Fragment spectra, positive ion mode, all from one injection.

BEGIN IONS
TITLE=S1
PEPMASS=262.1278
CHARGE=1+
60.081 150 C3H10N+
85.028 440 C4H5O2+
101.023 28 C4H5O3+
103.039 42 C4H7O3+
119.034 14
144.102 28 C7H14NO2+
185.044 24 C8H9O5+ loss of C3H11NO
203.055 98 C8H11O6+ loss of C3H9N
262.128 999 precursor
END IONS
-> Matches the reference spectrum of CAR 4:1;O2: C11H19NO6, ion [M+H]+. Belongs to acylcarnitine. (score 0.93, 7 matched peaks). Eluted at 230 s.

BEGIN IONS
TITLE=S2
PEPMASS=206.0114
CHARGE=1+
98.006 35
98.024 52 C4H4NO2+
114.001 47 C4H4NOS+ loss of C2H4O4
116.053 83
117.996 120 C3H4NO2S+ loss of C3H4O3
141.996 33
142.032 34
144.011 224 C5H6NO2S+ loss of CH2O3
144.029 32
156.029 59 C6H6NO4+ loss of H2OS
160.006 96 C5H6NO3S+ loss of CH2O2
160.042 40
188.001 999 C6H6NO4S+ loss of H2O
189.008 77
206.012 720 precursor
END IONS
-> Likely formula C6H7NO5S ([M+H]+, ion C6H8NO5S+). Class: Carboxylic acids and derivatives. Eluted at 228 s.
Chance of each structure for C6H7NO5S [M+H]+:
  O=C(O)C1=NC(C(=O)O)CS(=O)C1 (in silico), p=0.20
  none of these, p=0.80

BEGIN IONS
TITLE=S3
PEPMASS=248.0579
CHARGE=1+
150.091 999 C9H12NO+ loss of H2O4S
168.102 43 C9H14NO2+ loss of SO3
230.048 289 C9H12NO4S+ loss of H2O
248.058 196 precursor
END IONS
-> Likely formula C9H13NO5S ([M+H]+, ion C9H14NO5S+). Class: Organic sulfuric acids and derivatives. Eluted at 255 s.
Chance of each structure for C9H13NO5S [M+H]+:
  Phenylephrine 3-O-sulfate, CNCC(O)c1cccc(OS(=O)(=O)O)c1, p=0.15
  none of these, p=0.85

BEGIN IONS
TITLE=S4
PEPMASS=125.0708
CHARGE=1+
55.055 20 C4H7+ loss of C2H2N2O
56.050 25 C3H6N+ loss of C3H3NO
56.965 24
69.034 33 C4H5O+ loss of C2H4N2
69.070 21 C5H9+ loss of CN2O
70.029 45 C3H4NO+ loss of C3H5N
79.018 19 C5H3O+ loss of CH6N2
79.054 25
80.049 84 C5H6N+ loss of CH3NO
82.065 243 C5H8N+ loss of HNCO
96.044 20 C5H6NO+ loss of CH3N
96.068 153
97.008 51
97.028 102
97.076 279 C5H9N2+ loss of CO
98.060 31 C5H8NO+ loss of HCN
108.044 188 C6H6NO+ loss of NH3
125.071 999 precursor
END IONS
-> Likely formula C6H8N2O ([M+H]+, ion C6H9N2O+). Eluted at 229 s.

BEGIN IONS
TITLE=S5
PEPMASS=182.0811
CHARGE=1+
69.034 26 C4H5O+
80.027 30
82.037 29
87.044 578 C4H7O2+ loss of C5H5NO
96.044 590 C5H6NO+ loss of C4H6O2
100.047 37
108.045 35 C6H6NO+ loss of C3H6O2
116.966 194
123.044 37 C7H7O2+ loss of C2H5NO
136.059 89
136.075 46 C8H10NO+ loss of CH2O2
138.056 35
139.982 444
154.050 49 C7H8NO3+ loss of C2H4
156.997 65
164.070 170 C9H10NO2+ loss of H2O
165.054 30 C9H9O3+ loss of NH3
182.080 999 precursor
END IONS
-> Ion formula C9H12NO3+; adduct and structure open. Eluted at 224 s.
Chance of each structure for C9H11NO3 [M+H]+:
  4-(4-oxo-1-pyridinyl)butanoic acid, O=C(O)CCCn1ccc(=O)cc1, p=0.37
  O=C([O-])CCC[n+]1cccc(O)c1 (in silico), p=0.03
  none of these, p=0.60

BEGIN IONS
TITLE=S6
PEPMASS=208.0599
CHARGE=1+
99.007 139 C4H3O3+
110.060 376 C6H8NO+ loss of C4H2O3
120.044 124 C7H6NO+ loss of C3H4O3
138.055 68 C7H8NO2+ loss of C3H2O2
162.055 999 C9H8NO2+ loss of CH2O2
166.050 408 C8H8NO3+ loss of C2H2O
180.066 101 C9H10NO3+ loss of CO
184.952 35
190.050 437 C10H8NO3+ loss of H2O
202.963 43
208.060 401 precursor
END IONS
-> Likely formula C10H9NO4 ([M+H]+, ion C10H10NO4+). Eluted at 249 s.

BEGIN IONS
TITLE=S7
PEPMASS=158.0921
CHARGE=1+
70.065 130 C4H8N+ loss of C2H4N2O2
71.049 33 C4H7O+ loss of C2H5N3O
74.023 16 C2H4NO2+ loss of C4H8N2
88.075 18 C4H10NO+ loss of C2H2N2O
97.007 27
98.060 16 C5H8NO+ loss of CH4N2O
106.991 31
111.968 21
112.087 260 C5H10N3+ loss of CH2O2
113.071 15 C5H9N2O+ loss of CH3NO
115.086 29 C5H11N2O+ loss of HNCO
116.070 31 C5H10NO2+ loss of CH2N2
116.089 27
125.002 113
129.979 14
140.070 21
141.066 23 C6H9N2O2+ loss of NH3
158.092 999 precursor
END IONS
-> Likely formula C6H11N3O2 ([M+H]+, ion C6H12N3O2+). Class: Carboxylic acids and derivatives. Eluted at 227 s.
Chance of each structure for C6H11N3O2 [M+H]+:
  NC1=NCCCC(C(=O)O)N1, p=0.24
  none of these, p=0.76

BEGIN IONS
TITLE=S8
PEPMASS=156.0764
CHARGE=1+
69.070 71 C5H9+ loss of CHN3O2
82.065 50 C5H8N+ loss of CH2N2O2
84.044 51 C4H6NO+ loss of C2H4N2O
96.056 356 C4H6N3+ loss of C2H4O2
110.060 44
110.071 329 C5H8N3+ loss of CH2O2
110.096 175
114.055 49 C5H8NO2+ loss of CH2N2
114.066 68 C4H8N3O+ loss of C2H2O
128.070 64
138.066 999 C6H8N3O+ loss of H2O
156.077 537 precursor
END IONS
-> Likely formula C6H9N3O2 ([M+H]+, ion C6H10N3O2+). Eluted at 231 s.
Chance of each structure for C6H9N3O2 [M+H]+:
  3-(2-amino-1H-imidazol-5-yl)propanoic acid, Nc1ncc(CCC(=O)O)[nH]1, p=0.22
  none of these, p=0.78

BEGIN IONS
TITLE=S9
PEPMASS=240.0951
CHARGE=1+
114.066 82 C4H8N3O+
152.079 134 C5H11N3NaO+ loss of C3H4O3
179.080 24
188.984 21
197.090 73
198.085 44 C6H13N3NaO3+ loss of C2H2O
216.979 63
223.068 599 C8H12N2NaO4+ loss of NH3
234.990 61
240.095 999 precursor
END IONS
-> Acetylcitrulline, CC(=O)NC(CCCNC(N)=O)C(=O)O; C8H15N3O4, [M+Na]+. No standard was run. Class: Carboxylic acids and derivatives. Eluted at 233 s.
Chance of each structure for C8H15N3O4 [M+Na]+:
  Acetylcitrulline, CC(=O)NC(CCCNC(N)=O)C(=O)O, p=0.97
  none of these, p=0.03

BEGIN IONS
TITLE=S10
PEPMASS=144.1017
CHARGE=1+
56.050 49 C3H6N+ loss of C4H8O2
60.045 34 C2H6NO+ loss of C5H8O
70.065 44 C4H8N+ loss of C3H6O2
84.044 187 C4H6NO+ loss of C3H8O
84.081 47 C5H10N+ loss of C2H4O2
84.960 26
85.028 145 C4H5O2+ loss of C3H9N
85.065 23 C5H9O+ loss of C2H5NO
98.060 202 C5H8NO+ loss of C2H6O
98.096 478 C6H12N+ loss of CH2O2
102.055 122 C4H8NO2+ loss of C3H6
115.970 22
116.972 112
117.979 28
118.963 19
126.055 81
126.074 30
144.102 999 precursor
END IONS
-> Ion formula C7H14NO2+; adduct and structure open. Eluted at 237 s.

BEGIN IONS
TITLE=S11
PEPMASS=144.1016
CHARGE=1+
56.050 69 C3H6N+ loss of C4H8O2
60.045 43 C2H6NO+ loss of C5H8O
70.065 64 C4H8N+ loss of C3H6O2
84.044 492 C4H6NO+ loss of C3H8O
84.081 46 C5H10N+ loss of C2H4O2
84.960 25
85.028 162 C4H5O2+ loss of C3H9N
98.060 205 C5H8NO+ loss of C2H6O
98.096 475 C6H12N+ loss of CH2O2
100.039 18
102.055 272 C4H8NO2+ loss of C3H6
116.071 33 C5H10NO2+ loss of C2H4
116.972 54
117.980 20
126.054 77
126.074 34
126.091 24 C7H12NO+ loss of H2O
144.102 999 precursor
END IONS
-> Ion formula C7H14NO2+; adduct and structure open. Eluted at 229 s.

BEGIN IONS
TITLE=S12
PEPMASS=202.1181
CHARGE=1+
70.065 512 C4H8N+
71.049 119
71.060 213 C3H7N2+
88.076 127
88.087 41 C3H10N3+
114.055 19 C5H8NO2+ loss of C3H8N2O
140.118 57 C7H14N3+ loss of CH2O3
158.129 138 C7H16N3O+ loss of CO2
174.124 19 C7H16N3O2+ loss of CO
202.118 999 precursor
END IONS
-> Tentative: 2-Oxo-5-(3,3-dimethylguanidine-1-yl)pentanoic acid (C8H15N3O3, [M+H]+), CN(C)C(=N)NCCCC(=O)C(=O)O, or a close isomer. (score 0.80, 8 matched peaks). Eluted at 227 s.

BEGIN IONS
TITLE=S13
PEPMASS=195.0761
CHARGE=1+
69.034 47 C4H5O+
87.044 146 C4H7O2+
89.060 28
109.076 112 C6H9N2+ loss of C3H2O3
122.027 191
149.071 718 C8H9N2O+ loss of CH2O2
151.087 50 C8H11N2O+ loss of CO2
177.075 147
195.077 999 precursor
END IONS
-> Ion formula C9H11N2O3+; adduct and structure open. Eluted at 258 s.
Chance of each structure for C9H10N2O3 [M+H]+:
  2-[(2-methylpyridine-4-carbonyl)amino]acetic acid, Cc1cc(C(=O)NCC(=O)O)ccn1, p=0.20
  2-[(6-methylpyridine-3-carbonyl)amino]acetic acid, Cc1ccc(C(=O)NCC(=O)O)cn1 (in silico), p=0.06
  2-[(5-methylpyridine-3-carbonyl)amino]acetic acid, Cc1cncc(C(=O)NCC(=O)O)c1, p=0.04
  none of these, p=0.70

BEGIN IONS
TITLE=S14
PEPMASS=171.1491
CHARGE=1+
55.018 45 C3H3O+
55.055 24 C4H7+
57.034 25 C3H5O+
68.997 22
72.044 234 C3H6NO+ loss of C6H13N
83.085 66 C6H11+ loss of C3H8N2O
85.076 26 C4H9N2+ loss of C5H10O
87.044 24
89.071 542 C3H9N2O+ loss of C6H10
97.028 41
100.076 29 C5H10NO+ loss of C4H9N
113.059 33
115.039 302
125.023 193
125.071 22
153.102 45
154.086 73
171.149 999 precursor
END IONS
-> Likely formula C9H18N2O ([M+H]+, ion C9H19N2O+). Eluted at 244 s.
Chance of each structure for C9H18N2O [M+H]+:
  3-Cyclohexyl-1,1-dimethylurea, CN(C)C(=O)NC1CCCCC1, p=0.10
  none of these, p=0.90

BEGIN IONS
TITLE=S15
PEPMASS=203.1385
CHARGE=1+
70.065 178 C4H8N+
71.049 40
71.060 78 C3H7N2+
71.068 148
72.052 30
72.064 42
84.081 446 C5H10N+
88.076 41 C4H10NO+
89.079 32
130.086 73 C6H12NO2+ loss of C3H7NO
140.107 999 C8H14NO+ loss of CH5NO2
157.076 33
157.133 119 C8H17N2O+ loss of CH2O2
159.132 66
203.141 232 precursor
END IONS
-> Likely formula C9H18N2O3 ([M+H]+, ion C9H19N2O3+). Class: Carboxylic acids and derivatives. Eluted at 247 s.

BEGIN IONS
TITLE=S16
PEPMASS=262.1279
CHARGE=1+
60.081 142 C3H10N+
85.028 433 C4H5O2+
101.023 23 C4H5O3+
103.039 42 C4H7O3+
119.034 13
144.102 27 C7H14NO2+
185.044 26 C8H9O5+ loss of C3H11NO
203.055 93 C8H11O6+ loss of C3H9N
262.128 999 precursor
END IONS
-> C11H19NO6, seen as [M+H]+: CAR 4:1;O2. The places of the oxygens and of any double bond are not determined. (acylcarnitine). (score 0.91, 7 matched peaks). Eluted at 250 s.

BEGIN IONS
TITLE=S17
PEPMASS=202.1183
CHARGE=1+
70.065 549 C4H8N+
71.049 113
71.060 220 C3H7N2+
88.076 142
88.087 39 C3H10N3+
102.091 28
114.055 18 C5H8NO2+ loss of C3H8N2O
140.118 67 C7H14N3+ loss of CH2O3
158.129 138 C7H16N3O+ loss of CO2
174.123 22 C7H16N3O2+ loss of CO
202.118 999 precursor
END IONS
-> C8H15N3O3, [M+H]+: 2-Oxo-5-(3,3-dimethylguanidine-1-yl)pentanoic acid or an isomer (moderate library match). CN(C)C(=N)NCCCC(=O)C(=O)O. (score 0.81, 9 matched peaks). Eluted at 241 s.

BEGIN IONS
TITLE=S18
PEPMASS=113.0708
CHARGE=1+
57.034 50 C3H5O+ loss of C2H4N2
67.018 49 C4H3O+ loss of CH6N2
67.054 92
69.033 53 C4H5O+ loss of CH4N2
70.029 785 C3H4NO+ loss of C2H5N
70.065 999 C4H8N+ loss of HNCO
71.049 54 C4H7O+ loss of CH2N2
71.929 92
71.940 86
72.937 56
86.060 68 C4H8NO+ loss of HCN
90.948 61
95.013 56
95.024 47
95.049 50
96.008 500
96.044 52 C5H6NO+ loss of NH3
113.071 367 precursor
END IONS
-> Ion formula C5H9N2O+; adduct and structure open. Eluted at 231 s.
Chance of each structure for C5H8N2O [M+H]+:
  4,5-dimethyl-1,5-dihydroimidazol-2-one, CC1=NC(=O)NC1C, p=0.15
  4-methyl-5,6-dihydro-1H-pyrimidin-2-one, CC1=NC(=O)NCC1, p=0.11
  2,4-dimethyl-1,2-dihydroimidazol-5-one, CC1=NC(C)NC1=O, p=0.08
  2-methyl-2,3-dihydro-1H-pyrimidin-4-one, CC1NC=CC(=O)N1, p=0.06
  none of these, p=0.60

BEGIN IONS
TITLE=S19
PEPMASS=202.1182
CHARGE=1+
70.065 526 C4H8N+
71.049 121
71.060 242 C3H7N2+
88.076 133
88.087 35 C3H10N3+
114.055 20 C5H8NO2+ loss of C3H8N2O
140.118 54 C7H14N3+ loss of CH2O3
158.129 131 C7H16N3O+ loss of CO2
174.123 26 C7H16N3O2+ loss of CO
202.118 999 precursor
END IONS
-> Tentative: 2-Oxo-5-(3,3-dimethylguanidine-1-yl)pentanoic acid (C8H15N3O3, [M+H]+), CN(C)C(=N)NCCCC(=O)C(=O)O, or a close isomer. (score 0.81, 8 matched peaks). Eluted at 248 s.

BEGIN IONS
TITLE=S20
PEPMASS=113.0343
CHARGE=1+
57.034 40 C3H5O+ loss of CN2O
67.018 30
67.054 39
68.050 18
69.034 25
69.045 19 C3H5N2+ loss of CO2
70.029 289 C3H4NO+ loss of HNCO
70.065 111
71.929 23
71.940 24
72.937 24
85.028 18
85.039 19 C3H5N2O+ loss of CO
95.013 47
95.024 24 C4H3N2O+ loss of H2O
95.060 16
96.008 174 C4H2NO2+ loss of NH3
113.034 999 precursor
END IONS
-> Likely formula C4H4N2O2 ([M+H]+, ion C4H5N2O2+). Eluted at 237 s.
Chance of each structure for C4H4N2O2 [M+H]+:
  Uracil, O=c1cc[nH]c(=O)[nH]1, p=0.48
  none of these, p=0.52

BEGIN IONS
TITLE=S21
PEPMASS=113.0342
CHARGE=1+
53.939 15
57.034 41 C3H5O+ loss of CN2O
67.018 52
67.054 45
69.033 22
69.045 19 C3H5N2+ loss of CO2
70.029 264 C3H4NO+ loss of HNCO
70.065 37
71.049 16
71.929 45
71.940 47
72.937 27
95.013 40
95.024 27 C4H3N2O+ loss of H2O
95.049 36
96.008 178 C4H2NO2+ loss of NH3
96.044 18
113.034 999 precursor
END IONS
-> Likely formula C4H4N2O2 ([M+H]+, ion C4H5N2O2+). Eluted at 244 s.
Chance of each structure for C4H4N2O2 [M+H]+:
  Uracil, O=c1cc[nH]c(=O)[nH]1, p=0.49
  none of these, p=0.51

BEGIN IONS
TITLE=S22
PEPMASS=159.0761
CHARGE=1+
70.065 999 C4H8N+ loss of C2H3NO3
86.060 31
113.071 941 C5H9N2O+ loss of CH2O2
114.055 224 C5H8NO2+ loss of CH3NO
115.086 141 C5H11N2O+ loss of CO2
116.070 52 C5H10NO2+ loss of HNCO
159.076 511 precursor
END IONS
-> Ion formula C6H11N2O3+; adduct and structure open. Class: Carboxylic acids and derivatives. Possibly formed in the source. Eluted at 229 s.

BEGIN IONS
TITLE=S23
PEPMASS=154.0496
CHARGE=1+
53.039 18 C4H5+
55.018 14
55.935 26
92.050 15 C6H6N+ loss of CH2O3
97.887 18
108.044 18 C6H6NO+ loss of CH2O2
108.081 25
109.076 38
109.959 26
110.035 28
111.031 23
111.038 85
125.961 39
126.055 382 C6H8NO2+ loss of CO
135.945 45
136.076 51
154.051 999 precursor
END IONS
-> Ion formula C7H8NO3+; adduct and structure open. This ion alone may not settle the call. Eluted at 248 s.

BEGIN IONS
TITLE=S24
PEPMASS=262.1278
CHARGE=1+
60.081 144 C3H10N+
85.028 453 C4H5O2+
101.023 26 C4H5O3+
103.039 44 C4H7O3+
119.034 15
130.086 21
131.090 16
144.102 25 C7H14NO2+
185.045 31 C8H9O5+ loss of C3H11NO
203.055 103 C8H11O6+ loss of C3H9N
243.977 22
262.128 999 precursor
END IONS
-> [M+H]+ of CAR 4:1;O2, C11H19NO6; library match, given at the level the spectrum supports. (acylcarnitine). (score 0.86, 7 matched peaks). Eluted at 243 s.

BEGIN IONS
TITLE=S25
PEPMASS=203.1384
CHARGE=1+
70.065 724 C4H8N+
71.049 218 C4H7O+
71.060 423 C3H7N2+
71.068 674
72.053 110
72.057 69
72.064 252
84.081 482 C5H10N+
88.076 245 C4H10NO+
88.087 94
89.079 164
100.022 87
100.075 175 C5H10NO+
140.107 999 C8H14NO+ loss of CH5NO2
141.122 75
157.044 50
157.133 107 C8H17N2O+ loss of CH2O2
159.132 229
END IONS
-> Likely formula C9H18N2O3 ([M+H]+, ion C9H19N2O3+). Class: Carboxylic acids and derivatives. Eluted at 255 s.

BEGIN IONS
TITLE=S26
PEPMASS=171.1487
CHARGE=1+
72.044 259 C3H6NO+ loss of C6H13N
83.085 63 C6H11+ loss of C3H8N2O
84.044 18
85.076 279 C4H9N2+ loss of C5H10O
87.044 105
89.071 541 C3H9N2O+ loss of C6H10
100.076 28 C5H10NO+ loss of C4H9N
125.071 39
130.050 24
153.040 237
153.103 18
154.024 26
154.087 16
171.149 999 precursor
END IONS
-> Likely formula C9H18N2O ([M+H]+, ion C9H19N2O+). Eluted at 230 s.
Chance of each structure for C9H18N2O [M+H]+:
  3-Cyclohexyl-1,1-dimethylurea, CN(C)C(=O)NC1CCCCC1, p=0.11
  none of these, p=0.89

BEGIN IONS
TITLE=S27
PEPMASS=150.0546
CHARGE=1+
90.903 12
94.065 11
96.044 79 C5H6NO+ loss of C3H2O
99.003 13
105.963 42
108.044 23 C6H6NO+ loss of C2H2O
122.019 54
122.060 294 C7H8NO+ loss of CO
124.039 97 C6H6NO2+ loss of C2H2
126.055 23
131.930 10
140.034 15
150.055 999 precursor
END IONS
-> Ion formula C8H8NO2+; adduct and structure open. Eluted at 240 s.

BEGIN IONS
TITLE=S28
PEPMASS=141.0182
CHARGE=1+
70.029 32
85.028 140 C4H5O2+ loss of C2O2
95.013 999 C5H3O2+ loss of CH2O2
95.049 33
95.060 180
99.007 54 C4H3O3+ loss of C2H2O
99.055 94
113.023 40 C5H5O3+ loss of CO
123.007 54
123.055 47
123.092 115
124.039 631
141.018 236 precursor
END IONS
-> Ion formula C6H5O4+; adduct and structure open. Eluted at 254 s.

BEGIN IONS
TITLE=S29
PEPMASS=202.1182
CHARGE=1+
70.065 544 C4H8N+
71.049 120
71.060 220 C3H7N2+
88.076 140
88.087 39 C3H10N3+
140.118 65 C7H14N3+ loss of CH2O3
158.129 139 C7H16N3O+ loss of CO2
174.124 20 C7H16N3O2+ loss of CO
202.118 999 precursor
END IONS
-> Formula C8H15N3O3, ion [M+H]+. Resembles 2-Oxo-5-(3,3-dimethylguanidine-1-yl)pentanoic acid (C(CNC(=N)N(C)C)CC(=O)C(=O)O) but not peak for peak; possibly an isomer. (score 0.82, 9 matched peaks). Eluted at 234 s.

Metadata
Sample origin: Homo sapiens
Run details: treatment: smokers; material: urine; method: LC-MS/MS positive, data-dependent MS2 setting IE2
Study: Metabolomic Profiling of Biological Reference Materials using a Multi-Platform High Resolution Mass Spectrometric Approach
